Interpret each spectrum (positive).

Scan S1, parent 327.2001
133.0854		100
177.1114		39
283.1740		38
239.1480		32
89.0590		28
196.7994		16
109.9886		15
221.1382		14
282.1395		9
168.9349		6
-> Best structure, with high confidence: heptaethylene glycol, OCCOCCOCCOCCOCCOCCOCCO (C14H30O8, [M+H]+). Confidence 0.91. It comes off at 240 s.
Structure candidates for C14H30O8 [M+H]+, most likely first: heptaethylene glycol, OCCOCCOCCOCCOCCOCCOCCO 91% | something else 9%
Peak assignments: 89.0590 C4H9O2+ | 133.0854 C6H13O3+ loss of C8H18O5 | 177.1114 C8H17O4+ loss of C6H14O4 | 221.1382 C10H21O5+ loss of C4H10O3 | 239.1480 C10H23O6+ loss of C4H8O2 | 283.1740 C12H27O7+ loss of C2H4O

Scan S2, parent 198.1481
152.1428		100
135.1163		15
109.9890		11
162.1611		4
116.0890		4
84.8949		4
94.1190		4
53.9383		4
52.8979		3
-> The ion is C11H20NO2+. Class: Carboxylic acids and derivatives. Confidence 0.99. It comes off at 267 s.
Peak assignments: 135.1163 C10H15+ loss of CH5NO2 | 152.1428 C10H18N+ loss of CH2O2

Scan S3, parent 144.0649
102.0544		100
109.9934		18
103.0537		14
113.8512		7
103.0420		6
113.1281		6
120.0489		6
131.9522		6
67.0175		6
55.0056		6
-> Ion C6H10NO3+, likely [M+H]+ of C6H9NO3; structure open. Confidence 0.90. It comes off at 466 s.
Structure candidates for C6H9NO3 [M+H]+, most likely first: Methyl 2-acetamidoacrylate, C=C(NC(C)=O)C(=O)OC 13% | 2-Hydroxymethylclavam, O=C1CC2OC(CO)CN12 3% | something else 84%
Peak assignments: 67.0175 C4H3O+ loss of C2H7NO2 | 102.0544 C4H8NO2+ loss of C2H2O

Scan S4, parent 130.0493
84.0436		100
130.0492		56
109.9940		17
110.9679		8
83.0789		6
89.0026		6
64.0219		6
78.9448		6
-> Ion C5H8NO3+, likely [M+H]+ of C5H7NO3; structure open. Confidence 0.98. It comes off at 491 s.
Structure candidates for C5H7NO3 [M+H]+, most likely first: Pyroglutamic acid, O=C1CCC(C(=O)O)N1 15% | something else 85%
Peak assignments: 84.0436 C4H6NO+ loss of CH2O2 | 130.0492 precursor

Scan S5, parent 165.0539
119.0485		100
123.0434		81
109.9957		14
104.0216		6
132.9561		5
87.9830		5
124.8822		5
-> The ion is C9H9O3+. Confidence 0.96. It comes off at 623 s.
Peak assignments: 119.0485 C8H7O+ loss of CH2O2 | 123.0434 C7H7O2+ loss of C2H2O

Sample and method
Source: Schizosaccharomyces pombe
Acquired on: LTQ Orbitrap Classic (Thermo Scientific)
Material: cell extract
Project: MetaboLights MTBLS316 - GNPS Specific biomarkers for stochastic division patterns and starvation-induced quiescence under limited glucose levels in fission yeast
Repository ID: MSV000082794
